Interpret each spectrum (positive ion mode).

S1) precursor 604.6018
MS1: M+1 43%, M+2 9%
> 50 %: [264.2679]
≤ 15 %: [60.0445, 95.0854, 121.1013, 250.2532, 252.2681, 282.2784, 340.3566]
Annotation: Fragment formulas: 282.2784 C18H36NO+, 264.2679 C18H34N+, 252.2681 C17H34N+. Head-group and chain ions give ceramide: Cer 18:1;O2/22:0, C40H79NO3, [M+H-H2O]+. Retention 22.4 min. CE 27.5.

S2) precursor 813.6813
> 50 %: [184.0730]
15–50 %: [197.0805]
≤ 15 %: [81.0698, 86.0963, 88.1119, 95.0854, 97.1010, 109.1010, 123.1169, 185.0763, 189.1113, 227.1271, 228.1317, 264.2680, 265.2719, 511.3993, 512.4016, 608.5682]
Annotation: Main product ions: 264.2680 C18H34N+, 81.0698 C6H9+. Fragments are those of a sphingomyelin. Mass fits SM 42:2;O2, C47H93N2O6P, as [M+H]+. Sum composition; the individual chains are not resolved. Retention 22.4 min. CE 27.5.

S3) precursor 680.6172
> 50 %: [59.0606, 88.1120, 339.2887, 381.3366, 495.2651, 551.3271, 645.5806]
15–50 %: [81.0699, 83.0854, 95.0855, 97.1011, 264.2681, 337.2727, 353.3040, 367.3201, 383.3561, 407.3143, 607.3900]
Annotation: Main product ions: 645.5806 C42H77O4+, 381.3366 C24H45O3+, 339.2887 C21H39O3+, 95.0855 C7H11+. Ion formula C42H82NO5+; adduct and structure open. Class: Glycerolipids. (p = 1.00). Retention 22.4 min. CE 27.5.

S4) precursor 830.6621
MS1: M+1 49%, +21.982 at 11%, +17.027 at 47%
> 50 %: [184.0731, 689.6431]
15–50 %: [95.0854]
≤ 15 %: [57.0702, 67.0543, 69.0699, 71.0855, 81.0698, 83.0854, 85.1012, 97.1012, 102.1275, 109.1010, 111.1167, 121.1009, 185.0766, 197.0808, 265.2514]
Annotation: Main product ions: 689.6431 C45H85O4+, 95.0854 C7H11+. Ion formula C47H93NO8P+; adduct and structure open. Class: Glycerophospholipids. (p = 0.99). Retention 22.4 min. CE 27.5.

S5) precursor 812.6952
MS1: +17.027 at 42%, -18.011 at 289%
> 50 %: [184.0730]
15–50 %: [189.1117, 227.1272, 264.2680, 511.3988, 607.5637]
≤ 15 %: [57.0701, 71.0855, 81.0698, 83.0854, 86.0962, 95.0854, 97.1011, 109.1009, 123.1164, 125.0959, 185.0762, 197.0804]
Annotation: Peaks explained: 511.3988 C30H55O6+, 264.2680 C18H34N+, 227.1272 C12H19O4+, 189.1117 C9H17O4+. HexCer 18:1;O2/24:0, C48H93NO8, [M+H]+; hexosylceramide by its class-specific fragments. Double-bond positions are not determined. Retention 22.4 min. CE 27.5.

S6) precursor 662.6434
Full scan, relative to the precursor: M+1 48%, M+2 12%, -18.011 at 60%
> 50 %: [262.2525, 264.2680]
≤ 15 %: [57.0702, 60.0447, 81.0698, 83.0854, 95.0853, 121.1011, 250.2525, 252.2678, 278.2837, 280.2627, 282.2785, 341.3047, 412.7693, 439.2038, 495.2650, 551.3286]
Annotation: Fragments: 264.2680 C18H34N+, 262.2525 C18H32N+. Cer 43:2;O2, C43H83NO3, [M+H]+; ceramide by its class-specific fragments. Retention 22.4 min. CE 27.5.

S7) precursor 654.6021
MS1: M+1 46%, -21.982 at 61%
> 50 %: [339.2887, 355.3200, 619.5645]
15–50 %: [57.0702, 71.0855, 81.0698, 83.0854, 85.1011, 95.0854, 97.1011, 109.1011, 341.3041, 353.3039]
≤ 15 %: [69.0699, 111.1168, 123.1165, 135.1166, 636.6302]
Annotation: Fragments: 619.5645 C40H75O4+, 355.3200 C22H43O3+, 339.2887 C21H39O3+. Ion formula C40H80NO5+; adduct and structure open. Class: Glycerolipids. (p = 0.99). Retention 22.4 min. CE 27.5.

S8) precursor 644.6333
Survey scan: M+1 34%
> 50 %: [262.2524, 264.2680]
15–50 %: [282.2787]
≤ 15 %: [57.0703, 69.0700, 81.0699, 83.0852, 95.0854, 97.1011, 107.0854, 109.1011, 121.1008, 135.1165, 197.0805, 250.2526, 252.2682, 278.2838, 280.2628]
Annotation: Lipid: Cer 43:2;O2 (C43H83NO3, [M+H-H2O]+). Retention 22.4 min. CE 27.5.

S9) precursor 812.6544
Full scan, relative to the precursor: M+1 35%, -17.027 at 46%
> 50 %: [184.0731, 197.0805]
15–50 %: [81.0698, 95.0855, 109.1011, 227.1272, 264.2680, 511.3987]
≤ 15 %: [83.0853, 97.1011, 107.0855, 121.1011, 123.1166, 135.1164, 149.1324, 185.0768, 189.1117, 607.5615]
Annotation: The ion is best explained as C47H91NO7P+. Retention 22.5 min. CE 27.5.

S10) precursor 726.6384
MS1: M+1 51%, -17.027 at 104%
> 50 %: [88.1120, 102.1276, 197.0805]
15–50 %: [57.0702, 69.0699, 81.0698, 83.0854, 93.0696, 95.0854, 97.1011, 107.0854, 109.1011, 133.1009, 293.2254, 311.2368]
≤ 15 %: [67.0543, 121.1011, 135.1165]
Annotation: Assigned ions: 197.0805 C10H13O4+, 95.0854 C7H11+. Precursor ion composition C47H84NO4+; no structure assigned. Retention 22.5 min. CE 27.5.

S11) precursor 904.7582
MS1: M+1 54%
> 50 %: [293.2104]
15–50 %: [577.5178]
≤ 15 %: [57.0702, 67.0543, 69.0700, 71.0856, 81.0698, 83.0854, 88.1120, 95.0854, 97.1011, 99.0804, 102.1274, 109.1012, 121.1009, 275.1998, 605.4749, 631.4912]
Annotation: Likely formula C55H98O8 ([M+NH4]+, ion C55H102NO8+). Class: Glycerolipids. (p = 0.93). Retention 22.5 min. CE 27.5.

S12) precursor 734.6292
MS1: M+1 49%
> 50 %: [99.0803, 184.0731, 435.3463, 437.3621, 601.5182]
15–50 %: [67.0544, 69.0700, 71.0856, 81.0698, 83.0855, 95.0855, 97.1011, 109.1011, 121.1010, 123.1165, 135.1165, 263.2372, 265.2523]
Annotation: Assigned ions: 601.5182 C39H69O4+, 437.3621 C27H49O4+, 435.3463 C27H47O4+, 99.0803 C6H11O+, 95.0855 C7H11+, 81.0698 C6H9+. triacylglycerol; TG 42:3; C45H80O6; [M+NH4]+. Retention 22.5 min. CE 27.5.

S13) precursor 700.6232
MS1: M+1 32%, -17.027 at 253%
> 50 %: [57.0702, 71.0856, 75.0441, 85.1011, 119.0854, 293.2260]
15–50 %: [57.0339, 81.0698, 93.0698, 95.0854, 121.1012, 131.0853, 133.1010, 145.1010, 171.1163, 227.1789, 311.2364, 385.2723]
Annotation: Tentative composition C45H82NO4+. Another ion of the same compound would help confirm this. (p = 0.76). Retention 22.5 min. CE 27.5.

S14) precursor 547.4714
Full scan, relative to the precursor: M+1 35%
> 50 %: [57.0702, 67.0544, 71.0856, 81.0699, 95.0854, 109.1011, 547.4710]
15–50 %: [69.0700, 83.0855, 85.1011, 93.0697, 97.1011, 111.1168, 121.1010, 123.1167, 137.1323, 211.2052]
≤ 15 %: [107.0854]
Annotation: Assigned ions: 95.0854 C7H11+, 81.0699 C6H9+, 71.0856 C5H11+. Likely formula C35H64O5 ([M+H-H2O]+, ion C35H63O4+). Class: Glycerolipids. (p = 0.92). Retention 22.5 min. CE 27.5.

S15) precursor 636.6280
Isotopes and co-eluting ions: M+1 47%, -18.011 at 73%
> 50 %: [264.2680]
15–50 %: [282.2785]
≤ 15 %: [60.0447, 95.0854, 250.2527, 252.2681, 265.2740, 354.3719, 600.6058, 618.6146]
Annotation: Fragments: 282.2785 C18H36NO+, 264.2680 C18H34N+, 252.2681 C17H34N+. [M+H]+ of Cer 18:1;O2/23:0, C41H81NO3 (rule-based lipid annotation). Double-bond positions are not determined. Retention 22.6 min. CE 27.5.

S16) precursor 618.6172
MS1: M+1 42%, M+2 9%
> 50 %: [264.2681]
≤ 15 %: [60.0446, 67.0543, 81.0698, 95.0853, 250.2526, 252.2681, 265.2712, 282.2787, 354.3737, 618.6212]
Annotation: Main product ions: 282.2787 C18H36NO+, 264.2681 C18H34N+, 252.2681 C17H34N+, 250.2526 C17H32N+. Lipid: Cer 18:1;O2/23:0 (C41H81NO3, [M+H-H2O]+). Double-bond positions are not determined. Retention 22.6 min. CE 27.5.

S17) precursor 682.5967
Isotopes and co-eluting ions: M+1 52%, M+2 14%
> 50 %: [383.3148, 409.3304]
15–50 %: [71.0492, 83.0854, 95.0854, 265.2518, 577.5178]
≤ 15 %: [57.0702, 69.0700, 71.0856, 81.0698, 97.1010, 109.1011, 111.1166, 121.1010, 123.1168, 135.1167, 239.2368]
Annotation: Main product ions: 409.3304 C25H45O4+, 383.3148 C23H43O4+. Likely formula C41H76O6 ([M+NH4]+, ion C41H80NO6+). Class: Glycerolipids. (p = 0.97). Retention 22.6 min. CE 27.5.

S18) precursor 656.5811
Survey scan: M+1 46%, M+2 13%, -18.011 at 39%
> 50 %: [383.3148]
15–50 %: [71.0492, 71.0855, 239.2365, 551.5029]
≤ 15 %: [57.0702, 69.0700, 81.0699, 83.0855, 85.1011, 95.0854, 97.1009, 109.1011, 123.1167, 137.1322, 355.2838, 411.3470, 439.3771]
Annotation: Main product ions: 551.5029 C35H67O4+, 383.3148 C23H43O4+, 71.0492 C4H7O+. Likely formula C39H74O6 ([M+NH4]+, ion C39H78NO6+). Class: Glycerolipids. (p = 1.00). Retention 22.6 min. CE 27.5.

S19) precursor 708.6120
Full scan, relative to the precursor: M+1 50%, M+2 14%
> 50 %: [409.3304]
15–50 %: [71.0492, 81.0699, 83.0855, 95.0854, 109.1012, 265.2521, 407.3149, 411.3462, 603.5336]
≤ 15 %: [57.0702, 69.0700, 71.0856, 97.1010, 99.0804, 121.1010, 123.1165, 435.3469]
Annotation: Fragments: 603.5336 C39H71O4+, 411.3462 C25H47O4+, 409.3304 C25H45O4+, 71.0492 C4H7O+. Lipid: TG 40:2 (C43H78O6, [M+NH4]+). Only the total of carbons and double bonds is known. Retention 22.6 min. CE 27.5.

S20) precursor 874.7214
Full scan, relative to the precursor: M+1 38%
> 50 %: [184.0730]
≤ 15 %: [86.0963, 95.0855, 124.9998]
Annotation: Likely formula C50H100NO8P ([M+H]+, ion C50H101NO8P+). Class: Glycerophospholipids. (p = 1.00). Retention 22.7 min. CE 27.5.

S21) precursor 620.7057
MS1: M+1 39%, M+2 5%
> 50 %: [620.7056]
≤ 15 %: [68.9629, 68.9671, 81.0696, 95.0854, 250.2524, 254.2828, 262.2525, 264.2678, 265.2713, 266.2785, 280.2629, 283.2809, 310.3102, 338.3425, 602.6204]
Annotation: No confident match or formula. Retention 22.7 min. CE 27.5.

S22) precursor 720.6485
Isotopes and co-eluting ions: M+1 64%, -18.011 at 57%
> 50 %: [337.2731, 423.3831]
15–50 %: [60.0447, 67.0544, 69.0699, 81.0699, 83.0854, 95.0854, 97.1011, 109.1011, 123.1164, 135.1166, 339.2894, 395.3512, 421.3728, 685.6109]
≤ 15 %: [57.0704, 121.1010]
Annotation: Assigned ions: 685.6109 C45H81O4+, 423.3831 C27H51O3+, 337.2731 C21H37O3+, 97.1011 C7H13+, 95.0854 C7H11+, 81.0699 C6H9+. Ion formula C45H86NO5+; adduct and structure open. Class: Glycerolipids. (p = 1.00). Retention 22.7 min. CE 27.5.

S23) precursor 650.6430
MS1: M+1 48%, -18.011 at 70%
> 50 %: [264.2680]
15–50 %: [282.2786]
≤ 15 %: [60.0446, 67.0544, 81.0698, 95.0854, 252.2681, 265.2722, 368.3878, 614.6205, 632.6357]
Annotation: Lipid: Cer 18:1;O2/24:0 (C42H83NO3, [M+H]+). Retention 22.7 min. CE 27.5.

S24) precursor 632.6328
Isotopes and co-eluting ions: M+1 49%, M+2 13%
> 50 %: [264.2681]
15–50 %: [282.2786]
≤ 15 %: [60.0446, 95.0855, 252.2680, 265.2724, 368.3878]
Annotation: Fragments: 282.2786 C18H36NO+, 264.2681 C18H34N+, 252.2680 C17H34N+. Head-group and chain ions give ceramide: Cer 18:1;O2/24:0, C42H83NO3, [M+H-H2O]+. Double-bond positions are not determined. Retention 22.7 min. CE 27.5.

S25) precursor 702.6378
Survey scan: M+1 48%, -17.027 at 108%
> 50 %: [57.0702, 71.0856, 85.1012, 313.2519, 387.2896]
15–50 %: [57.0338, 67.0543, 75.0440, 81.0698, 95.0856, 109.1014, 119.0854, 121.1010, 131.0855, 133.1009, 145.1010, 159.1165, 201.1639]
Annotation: Ion formula C45H84NO4+; adduct and structure open. Another ion of the same compound would help confirm this. (p = 0.97). Retention 22.7 min. CE 27.5.

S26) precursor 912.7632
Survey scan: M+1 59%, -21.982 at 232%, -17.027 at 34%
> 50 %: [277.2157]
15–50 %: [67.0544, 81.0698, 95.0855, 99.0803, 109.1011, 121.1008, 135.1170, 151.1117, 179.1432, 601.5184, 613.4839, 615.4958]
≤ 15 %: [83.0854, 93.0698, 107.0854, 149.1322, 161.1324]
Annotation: Fragments: 601.5184 C39H69O4+, 277.2157 C18H29O2+. Tentative composition C57H102NO7+. Retention 22.7 min. CE 27.5.

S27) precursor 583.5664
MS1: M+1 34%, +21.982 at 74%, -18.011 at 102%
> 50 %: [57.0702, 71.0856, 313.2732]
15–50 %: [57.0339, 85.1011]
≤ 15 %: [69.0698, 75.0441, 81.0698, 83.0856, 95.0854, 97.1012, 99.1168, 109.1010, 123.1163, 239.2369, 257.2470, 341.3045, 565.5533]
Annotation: Ion formula C37H75O4+; adduct and structure open. Class: Glycerolipids. (p = 1.00). Retention 22.7 min. CE 27.5.

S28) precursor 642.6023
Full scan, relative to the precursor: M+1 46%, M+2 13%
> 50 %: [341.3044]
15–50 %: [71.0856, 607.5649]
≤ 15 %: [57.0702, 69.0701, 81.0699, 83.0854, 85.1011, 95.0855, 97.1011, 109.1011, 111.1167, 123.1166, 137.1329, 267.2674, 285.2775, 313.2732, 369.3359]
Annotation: Fragments: 607.5649 C39H75O4+, 341.3044 C21H41O3+, 71.0856 C5H11+, 57.0702 C4H9+. [M+NH4]+ of DG 18:0_18:0, C39H76O5 (rule-based lipid annotation). Retention 22.7 min. CE 27.5.

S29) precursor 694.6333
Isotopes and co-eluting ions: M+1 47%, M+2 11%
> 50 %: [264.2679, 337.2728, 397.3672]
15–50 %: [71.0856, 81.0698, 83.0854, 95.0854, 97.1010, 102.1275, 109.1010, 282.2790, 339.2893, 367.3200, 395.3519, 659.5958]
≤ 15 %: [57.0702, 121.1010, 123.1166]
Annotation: Peaks explained: 397.3672 C25H49O3+, 337.2728 C21H37O3+, 264.2679 C18H34N+. Ion formula C43H84NO5+; adduct and structure open. Class: Glycerolipids. (p = 0.99). Retention 22.8 min. CE 27.5.

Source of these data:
Instrument: Thermo Q Exactive Orbitrap
Method: positive mode
Run type: pooled QC
This injection: sample source: Heart; treatment: High Fat Diet; material: Heart; chromatography: Reversed phase; Imtakt Cadenza CD-C18 (150 x 2.1mm, 3um)
Project: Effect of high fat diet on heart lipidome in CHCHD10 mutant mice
